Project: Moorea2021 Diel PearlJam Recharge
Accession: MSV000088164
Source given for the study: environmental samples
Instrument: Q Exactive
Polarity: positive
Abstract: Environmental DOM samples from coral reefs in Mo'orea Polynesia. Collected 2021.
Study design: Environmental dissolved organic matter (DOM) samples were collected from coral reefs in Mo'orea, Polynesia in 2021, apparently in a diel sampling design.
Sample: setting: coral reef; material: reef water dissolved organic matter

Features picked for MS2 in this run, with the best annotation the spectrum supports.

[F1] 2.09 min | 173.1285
strong (>30%): 128.107 [C7H14NO+ loss of CH3NO] 156.102 [C8H14NO2+ loss of NH3]
medium (5-30%): 79.055 [C6H7+ loss of C2H10N2O2] 95.049 [C6H7O+ loss of C2H10N2O] 97.029 97.065 [C6H9O+ loss of C2H8N2O] 99.044 [C5H7O2+ loss of C3H10N2] 100.112 [C6H14N+ loss of C2H3NO2] 109.065 [C7H9O+ loss of CH8N2O] 110.068 111.044 111.081 [C7H11O+ loss of CH6N2O] 123.044 137.060 141.054 145.043 149.941 155.107
Call: Likely formula C8H16N2O2 ([M+H]+, ion C8H17N2O2+).

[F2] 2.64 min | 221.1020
strong (>30%): 101.060 [C5H9O2+ loss of C4H8O4] 111.044 [C6H7O2+ loss of C3H10O4] 129.055 [C6H9O3+ loss of C3H8O3] 147.065 [C6H11O4+ loss of C3H6O2] 203.092 [C9H15O5+ loss of H2O]
medium (5-30%): 83.049 [C5H7O+ loss of C4H10O5] 137.018 155.030 177.034 179.029 197.040 203.118
weak (<5%): 123.080 [C8H11O+ loss of CH6O5] 138.078 159.022 167.029
Call: Likely formula C9H16O6 ([M+H]+, ion C9H17O6+).
Possible structures for C9H16O6 [M+H]+ (probability): 16% 6-(2,3-dihydroxypropoxy)-6-oxohexanoic acid, O=C(O)CCCCC(=O)OCC(O)CO; 4% 6-(1,3-dihydroxypropan-2-yloxy)-6-oxohexanoic acid, O=C(O)CCCCC(=O)OC(CO)CO; 80% none of these

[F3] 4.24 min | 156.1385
strong (>30%): 81.070 [C6H9+ loss of C3H9NO] 97.101 [C7H13+ loss of C2H5NO] 100.076 [C5H10NO+ loss of C4H8] 121.101 [C9H13+ loss of H2O + NH3] 139.112 [C9H15O+ loss of NH3] 156.139 [C9H18NO+ (precursor)]
medium (5-30%): 79.054 [C6H7+ loss of C3H11NO] 83.049 [C5H7O+ loss of C4H11N] 86.060 [C4H8NO+ loss of C5H10] 93.070 [C7H9+ loss of C2H9NO] 95.086 [C7H11+ loss of C2H7NO] 97.065 [C6H9O+ loss of C3H9N] 110.105 111.117 [C8H15+ loss of CH3NO] 114.091 [C6H12NO+ loss of C3H6] 114.128 [C7H16N+ loss of C2H2O]
weak (<5%): 128.071 128.107 [C7H14NO+ loss of C2H4]
Call: Ion formula C9H18NO+; adduct and structure open.

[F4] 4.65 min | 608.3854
strong (>30%): 89.060 [C4H9O2+] 133.086 [C6H13O3+]
medium (5-30%): 87.044 [C4H7O2+] 131.071 [C6H11O3+] 174.113 [C8H16NO3+] 177.112 [C8H17O4+] 230.175 [C12H24NO3+] 591.356
Call: Ion formula C26H58NO14+; adduct and structure open.

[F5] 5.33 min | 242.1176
strong (>30%): 224.107 [C15H14NO+ loss of H2O] 242.118 [C15H16NO2+ (precursor)]
medium (5-30%): 114.092 141.115 181.089 [C13H11N+•] 182.097 [C13H12N+ loss of C2H4O2] 224.140 225.112
weak (<5%): 207.102
Call: Likely formula C15H15NO2 ([M+H]+, ion C15H16NO2+).
Possible structures for C15H15NO2 [M+H]+ (probability): 32% Mefenamic acid, Cc1cccc(Nc2ccccc2C(=O)O)c1C; 68% none of these

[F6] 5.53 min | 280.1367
strong (>30%): 88.076 [C4H10NO+ loss of C11H12OS] 101.060 [C5H9O2+ loss of C10H13NS] 165.073 [C10H13S+ loss of C5H9NO2] 280.135 [C15H22NO2S+ (precursor)]
medium (5-30%): 128.107 [C7H14NO+ loss of C8H8OS] 129.091 [C7H13O2+ loss of C8H9NS] 135.102 146.073 173.081 193.069 [C11H13OS+ loss of C4H9NO] 248.093
weak (<5%): 117.070 [C9H9+ loss of C6H13NO2S] 117.090 [C6H13O2+ loss of C9H9NS]
Call: 2-Methyl-4'-(methylthio)-2-morpholinopropiophenone, CSc1ccc(C(=O)C(C)(C)N2CCOCC2)cc1; C15H21NO2S, [M+H]+. No standard was run.
Possible structures for C15H21NO2S [M+H]+ (probability): 93% 2-Methyl-4'-(methylthio)-2-morpholinopropiophenone, CSc1ccc(C(=O)C(C)(C)N2CCOCC2)cc1; 7% none of these

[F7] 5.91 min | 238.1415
strong (>30%): 165.091 [C10H13O2+ loss of CH8NNaO] 183.102 [C10H15O3+ loss of CH6NNa] 238.142 [C11H21NNaO3+ (precursor)]
medium (5-30%): 99.044 [C5H7O2+ loss of C6H14NNaO] 119.086 [C9H11+ loss of C2H10NNaO3] 123.081 [C8H11O+ loss of C3H10NNaO2] 147.081 [C10H11O+ loss of CH10NNaO2] 203.065 221.076
weak (<5%): 95.086 [C7H11+ loss of C4H10NNaO3] 155.106 [C9H15O2+ loss of C2H6NNaO]
Call: Ion formula C11H21NNaO3+; adduct and structure open. Another ion of the same compound would help confirm this.

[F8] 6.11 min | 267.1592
strong (>30%): 133.065 [C9H9O+ loss of C6H14O3] 161.060 165.091 [C10H13O2+ loss of C5H10O2] 175.148 [C13H19+ loss of C2H4O4] 203.143 [C14H19O+ loss of CH2O2 + H2O] 221.154 [C14H21O2+ loss of CH2O2] 249.149 [C15H21O3+ loss of H2O] 267.159 [C15H23O4+ (precursor)]
medium (5-30%): 105.070 [C8H9+ loss of C7H14O4] 107.086 [C8H11+ loss of C7H12O4] 119.086 [C9H11+ loss of C6H12O4] 121.101 [C9H13+ loss of C6H10O4] 133.101 [C10H13+ loss of C5H10O4] 147.081 [C10H11O+ loss of C5H12O3] 161.096 [C11H13O+ loss of C4H10O3] 177.164 193.086 [C11H13O3+ loss of C4H10O] 231.138 [C15H19O2+ loss of 2 H2O]
Call: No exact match. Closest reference: Terrecyclic Acid, C=C1C(=O)CC2C3CCC(C(=O)O)C12CC3(C)C ([M+H]+ 249.1485), shifted by +18.0106 (+H2O). Ion formula C15H23O4+. Treat the relationship as a lead only.

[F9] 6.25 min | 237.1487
strong (>30%): 159.117 [C12H15+ loss of C2H6O3] 177.127 [C12H17O+ loss of C2H4O2] 219.138 [C14H19O2+ loss of H2O] 237.148 [C14H21O3+ (precursor)]
medium (5-30%): 99.044 105.070 [C8H9+ loss of C6H12O3] 107.086 [C8H11+ loss of C6H10O3] 109.065 [C7H9O+ loss of C7H12O2] 119.085 [C9H11+ loss of C5H10O3] 123.081 [C8H11O+ loss of C6H10O2] 133.101 [C10H13+ loss of C4H8O3] 137.096 149.096 [C10H13O+ loss of C4H8O2] 161.096 [C11H13O+ loss of C3H8O2] 167.107 173.132 [C13H17+ loss of CH2O2 + H2O] 177.090 201.127 [C14H17O+ loss of 2 H2O]
Call: Level 3: related to the [M+H]+ ion of parthenolide, C=C1C(=O)OC2C1CCC(C)=CCCC1(C)OC21, with -C (-12.0000 Da). Formula C14H20O3, [M+H]+. The scaffold is a hypothesis.

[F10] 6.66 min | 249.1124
strong (>30%): 131.049 [C9H7O+ loss of C5H10O3] 133.065 [C9H9O+ loss of C5H8O3] 175.076 [C11H11O2+ loss of C3H6O2] 205.086 [C12H13O3+ loss of C2H4O] 249.112 [C14H17O4+ (precursor)]
medium (5-30%): 105.070 [C8H9+ loss of C6H8O4] 111.044 [C6H7O2+ loss of C8H10O2] 115.075 [C6H11O2+ loss of C8H6O2] 129.055 [C6H9O3+ loss of C8H8O] 129.070 [C10H9+ loss of C4H8O4] 143.071 [C7H11O3+ loss of C7H6O] 155.071 [C8H11O3+ loss of C6H6O] 161.081 [C7H13O4+ loss of C7H4] 187.097 189.128 231.102 [C14H15O3+ loss of H2O] 231.138
weak (<5%): 203.143
Call: Ion formula C14H17O4+; adduct and structure open.

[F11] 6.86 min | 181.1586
strong (>30%): 81.070 [C6H9+ loss of C6H12O] 83.086 [C6H11+ loss of C6H10O] 93.070 [C7H9+ loss of C5H12O] 95.086 [C7H11+ loss of C5H10O] 97.101 [C7H13+ loss of C5H8O] 107.086 [C8H11+ loss of C4H10O] 121.101 [C9H13+ loss of C3H8O] 123.081 [C8H11O+ loss of C4H10] 135.117 [C10H15+ loss of C2H6O] 163.112 163.148 [C12H19+ loss of H2O] 181.158 [C12H21O+ (precursor)]
medium (5-30%): 79.055 [C6H7+ loss of C6H14O] 109.101 [C8H13+ loss of C4H8O] 111.081 [C7H11O+ loss of C5H10] 111.969 139.076 145.101
Call: Ion formula C12H21O+; adduct and structure open.

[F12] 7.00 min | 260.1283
strong (>30%): 200.107 [C13H14NO+ loss of C2H4O2] 242.118 [C15H16NO2+ loss of H2O] 260.128 [C15H18NO3+ (precursor)]
medium (5-30%): 81.070 [C6H9+ loss of C9H9NO3] 88.076 [C4H10NO+ loss of C11H8O2] 94.065 [C6H8N+ loss of C9H10O3] 95.086 [C7H11+ loss of C8H7NO3] 99.044 [C5H7O2+ loss of C10H11NO] 106.086 [C4H12NO2+ loss of C11H6O] 118.065 [C8H8N+ loss of C7H10O3] 125.060 [C7H9O2+ loss of C8H9NO] 151.112 [C10H15O+ loss of C5H3NO2] 167.070 [C9H11O3+ loss of C6H7N] 172.112 [C12H14N+ loss of C3H4O3] 185.081 202.087 [C12H12NO2+ loss of C3H6O] 214.123 [C14H16NO+ loss of CH2O2] 224.107 [C15H14NO+ loss of 2 H2O]
Call: Likely formula C15H17NO3 ([M+H]+, ion C15H18NO3+).

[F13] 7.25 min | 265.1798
strong (>30%): 205.159 219.175 [C15H23O+ loss of CH2O2] 247.169 [C16H23O2+ loss of H2O]
medium (5-30%): 81.070 [C6H9+ loss of C10H16O3] 109.065 [C7H9O+ loss of C9H16O2] 121.101 [C9H13+ loss of C7H12O3] 137.096 [C9H13O+ loss of C7H12O2] 139.112 [C9H15O+ loss of C7H10O2] 149.096 [C10H13O+ loss of C6H12O2] 159.117 [C12H15+ loss of C4H10O3] 163.112 [C11H15O+ loss of C5H10O2] 177.128 [C12H17O+ loss of C4H8O2] 187.148 205.124 229.159 [C16H21O+ loss of 2 H2O] 265.180 [C16H25O3+ (precursor)]
weak (<5%): 95.086 [C7H11+ loss of C9H14O3] 123.081 [C8H11O+ loss of C8H14O2]
Call: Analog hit: Valerenic acid | CC(=CC1CCC(C)C2CCC(C)=C12)C(=O)O | [M+H]+ | delta +30.0106 | +CH2O. Ion C16H25O3+, neutral C16H24O3. The scaffold is a hypothesis.

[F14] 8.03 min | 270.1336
strong (>30%): 87.044 [C4H7O2+ loss of C9H13NO3] 149.060 [C9H9O2+ loss of C4H11NO3]
medium (5-30%): 105.034 [C7H5O+ loss of C6H15NO4]
Call: Likely formula C13H16O5 ([M+NH4]+, ion C13H20NO5+).

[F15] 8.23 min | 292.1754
strong (>30%): 115.076 [C6H11O2+ loss of C7H15NO4]
medium (5-30%): 81.070 [C6H9+] 95.086 [C7H11+ loss of C6H15NO6] 111.044 [C6H7O2+ loss of C7H19NO4] 129.055 [C6H9O3+ loss of C7H17NO3] 143.070 [C7H11O3+ loss of C6H15NO3] 161.081 [C7H13O4+ loss of C6H13NO2] 187.133 [C10H19O3+ loss of C3H7NO3] 199.133 [C11H19O3+ loss of C2H7NO3] 215.128 [C11H19O4+ loss of C2H7NO2] 243.159 261.133 [C12H21O6+ loss of CH5N] 275.168
weak (<5%): 85.065 [C5H9O+] 109.101 [C8H13+ loss of C5H13NO6] 155.106 [C9H15O2+ loss of C4H11NO4] 169.123 [C10H17O2+ loss of C3H9NO4]
Call: Likely formula C13H22O6 ([M+NH4]+, ion C13H26NO6+).

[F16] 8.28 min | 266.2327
strong (>30%): 115.112 [C7H15O+ loss of C6H17NO3] 117.091 [C6H13O2+ loss of C7H19NO2] 173.154 [C10H21O2+ loss of C3H11NO2] 249.206 [C13H29O4+ loss of NH3]
medium (5-30%): 75.100 97.101 [C7H13+ loss of C6H19NO4] 101.096 [C6H13O+ loss of C7H19NO3] 111.044 123.080 [C8H11O+ loss of C5H21NO3] 143.070 191.107 193.142 217.107 221.154 231.139 234.151 248.171 249.150
Call: Likely formula C13H28O4 ([M+NH4]+, ion C13H32NO4+).

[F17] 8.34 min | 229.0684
strong (>30%): 212.066 [C14H12S+•] 229.068 [C14H13OS+ (precursor)]
medium (5-30%): 95.086 135.081 169.101 [C13H13+ loss of COS] 176.152
weak (<5%): 197.042 [C13H9S+ loss of CH4O]
Call: Best ion formula, uncertain: C14H13OS+.

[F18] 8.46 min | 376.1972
strong (>30%): 173.081 [C8H13O4+] 359.171 [C17H27O8+ loss of NH3]
medium (5-30%): 83.049 [C5H7O+] 95.086 [C7H11+] 99.044 [C5H7O2+] 101.060 [C5H9O2+] 107.086 [C8H11+] 111.044 [C6H7O2+] 117.055 [C5H9O3+] 129.055 [C6H9O3+] 133.101 [C10H13+] 155.071 [C8H11O3+] 169.087 [C9H13O3+] 187.097 [C9H15O4+ loss of C8H15NO4] 213.112 [C11H17O4+ loss of C6H13NO4] 231.122 [C11H19O5+ loss of C6H11NO3] 341.173
weak (<5%): 340.263
Call: Likely formula C17H26O8 ([M+NH4]+, ion C17H30NO8+).

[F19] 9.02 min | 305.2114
strong (>30%): 245.190 [C17H25O+ loss of C2H4O2] 287.201 [C19H27O2+ loss of H2O]
medium (5-30%): 85.065 119.086 [C9H11+ loss of C10H18O3] 143.086 157.101 [C12H13+ loss of C7H16O3] 171.117 [C13H15+ loss of C6H14O3] 185.133 [C14H17+ loss of C5H12O3] 227.180 [C17H23+ loss of C2H6O3] 229.159 [C16H21O+ loss of C3H8O2] 241.195 [C18H25+ loss of CH2O2 + H2O] 259.206 [C18H27O+ loss of CH2O2] 269.190 [C19H25O+ loss of 2 H2O] 305.211 [C19H29O3+ (precursor)]
weak (<5%): 161.096 201.164 [C15H21+ loss of C4H8O3] 213.128 244.182
Call: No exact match. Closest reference: 17alpha-hydroxyprogesterone, CC(=O)C1(O)CCC2C3CC=C4CC(=O)CCC4(C)C3CCC21C ([M+H]+ 331.2268), shifted by -26.0157 (-C2H2). Formula C19H28O3, [M+H]+. The link is tentative.

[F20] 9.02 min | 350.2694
strong (>30%): 287.201 [C19H27O2+ loss of C2H9NO] 305.211 [C19H29O3+ loss of C2H7N]
medium (5-30%): 157.086 [C8H13O3+ loss of C13H23N] 227.180 245.191 [C17H25O+ loss of C4H11NO2] 259.207 [C18H27O+ loss of C3H9NO2] 269.190 [C19H25O+ loss of C2H11NO2] 333.206
weak (<5%): 85.065 [C5H9O+] 93.070 [C7H9+] 145.101 [C11H13+] 161.096 [C11H13O+ loss of C10H23NO2] 171.117 [C13H15+ loss of C8H21NO3] 315.197
Call: Ion formula C21H36NO3+; adduct and structure open.

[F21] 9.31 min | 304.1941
strong (>30%): 287.168 [C15H27O3S+ loss of NH3]
medium (5-30%): 147.117 [C11H15+ loss of C4H15NO3S] 161.133 [C12H17+ loss of C3H13NO3S] 203.180 [C15H23+ loss of H7NO3S] 205.196 [C15H25+ loss of H5NO3S] 221.190 [C15H25O+ loss of H5NO2S] 269.157 [C15H25O2S+ loss of H2O + NH3]
weak (<5%): 95.086 [C7H11+] 109.101 [C8H13+ loss of C7H17NO3S] 163.148 [C12H19+ loss of C3H11NO3S]
Call: Ion formula C15H30NO3S+; adduct and structure open.

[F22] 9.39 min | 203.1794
strong (>30%): 97.101 [C7H13+ loss of C8H10] 107.086 [C8H11+ loss of C7H12] 125.096 133.101 [C10H13+ loss of C5H10] 147.117 [C11H15+ loss of C4H8] 157.101 175.112 185.097 203.179 [C15H23+ (precursor)]
medium (5-30%): 95.085 [C7H11+ loss of C8H12] 105.070 [C8H9+ loss of C7H14] 119.086 [C9H11+ loss of C6H12] 143.086 149.023 159.117 [C12H15+ loss of C3H8] 161.096 161.133 [C12H17+ loss of C3H6] 185.041
Call: Ion formula C15H23+; adduct and structure open.

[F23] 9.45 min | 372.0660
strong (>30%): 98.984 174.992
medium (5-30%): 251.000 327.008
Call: No annotation.

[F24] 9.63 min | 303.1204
strong (>30%): 303.121 [C15H20NaO5+ (precursor)]
medium (5-30%): 95.085 [C7H11+] 109.101 [C8H13+ loss of C7H7NaO5] 117.055 [C5H9O3+ loss of C10H11NaO2] 285.185
weak (<5%): 81.070 [C6H9+] 83.086 [C6H11+] 85.065 [C5H9O+] 97.101 [C7H13+] 107.086 [C8H11+ loss of C7H9NaO5] 111.044 [C6H7O2+ loss of C9H13NaO3] 119.085 [C9H11+ loss of C6H9NaO5] 123.117 [C9H15+ loss of C6H5NaO5] 135.080 [C9H11O+ loss of C6H9NaO4] 159.117 [C12H15+ loss of C3H5NaO5] 229.123 [C15H17O2+ loss of H3NaO3] 243.138 285.224
Call: Likely formula C15H20O5 ([M+Na]+, ion C15H20NaO5+).

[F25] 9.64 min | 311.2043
strong (>30%): 311.204 [C18H31O2S+ (precursor)]
medium (5-30%): 95.086 [C7H11+] 111.026 [C6H7S+] 175.148 [C13H19+ loss of C5H12O2S] 201.164 [C15H21+ loss of C3H10O2S] 235.152 [C15H23S+ loss of C3H8O2] 293.194 [C18H29OS+ loss of H2O]
weak (<5%): 81.070 [C6H9+] 91.054 [C7H7+] 103.075 [C5H11O2+] 105.070 [C8H9+] 107.086 [C8H11+] 109.101 [C8H13+] 119.086 [C9H11+ loss of C9H20O2S] 121.101 [C9H13+ loss of C9H18O2S] 133.101 [C10H13+ loss of C8H18O2S] 159.117 [C12H15+ loss of C6H16O2S] 177.164 [C13H21+ loss of C5H10O2S]
Call: Precursor ion composition C18H31O2S+; no structure assigned.

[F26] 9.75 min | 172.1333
strong (>30%): 112.112 [C7H14N+ loss of C2H4O2] 172.133 [C9H18NO2+ (precursor)]
medium (5-30%): 84.081 95.086 [C7H11+ loss of C2H7NO2] 101.116 109.101 [C8H13+ loss of CH5NO2] 130.123
weak (<5%): 100.112 155.107
Call: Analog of Imagabalin (CCCC(C)CC(N)CC(=O)O); mass difference -2.0157, -H2. Likely C9H17NO2, observed as [M+H]+. The link is tentative.

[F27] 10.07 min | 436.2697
strong (>30%): 107.086 [C8H11+] 109.101 [C8H13+] 117.055 [C5H9O3+] 149.060 [C9H9O2+] 154.123 [C9H16NO+] 163.076 [C10H11O2+] 198.149 [C11H20NO2+] 199.133 [C11H19O3+] 226.180 [C13H24NO2+] 329.196 [C17H29O6+ loss of C7H9N]
medium (5-30%): 81.070 [C6H9+] 95.086 [C7H11+] 99.044 [C5H7O2+] 105.034 [C7H5O+] 119.086 [C9H11+] 121.102 [C9H13+] 125.096 [C8H13O+] 285.187
Call: Best ion formula, uncertain: C24H38NO6+.

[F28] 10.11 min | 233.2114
strong (>30%): 85.101 [C6H13+ loss of C7H16O3] 89.060 107.070 [C4H11O3+ loss of C9H18] 215.143
medium (5-30%): 95.086 [C7H11+ loss of C6H18O3] 101.060 [C5H9O2+ loss of C8H20O] 105.070 119.049 119.086 131.085 145.101 147.117 159.117 173.132 175.112 187.149 191.144 192.139
Call: Likely formula C13H28O3 ([M+H]+, ion C13H29O3+).
Possible structures for C13H28O3 [M+H]+ (probability): 10% 2-(2-nonoxyethoxy)ethanol, CCCCCCCCCOCCOCCO; 90% none of these

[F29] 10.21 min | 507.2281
strong (>30%): 105.034 [C7H5O+] 238.123 [C16H16NO+]
medium (5-30%): 85.065 [C5H9O+] 91.055 [C7H7+] 95.049 [C6H7O+] 95.086 [C7H11+] 97.065 [C6H9O+] 107.086 [C8H11+] 109.101 [C8H13+] 117.070 [C9H9+] 122.060 [C7H8NO+] 133.101 [C10H13+] 134.097 [C9H12N+] 147.117 [C11H15+] 224.108 [C15H14NO+] 239.108 [C16H15O2+] 256.134 [C16H18NO2+] 323.124
Call: Likely formula C32H30N2O4 ([M+H]+, ion C32H31N2O4+).
Possible structures for C32H30N2O4 [M+H]+ (probability): 16% Asperphenamate, O=C(NC(COC(=O)C(Cc1ccccc1)NC(=O)c1ccccc1)Cc1ccccc1)c1ccccc1; 84% none of these
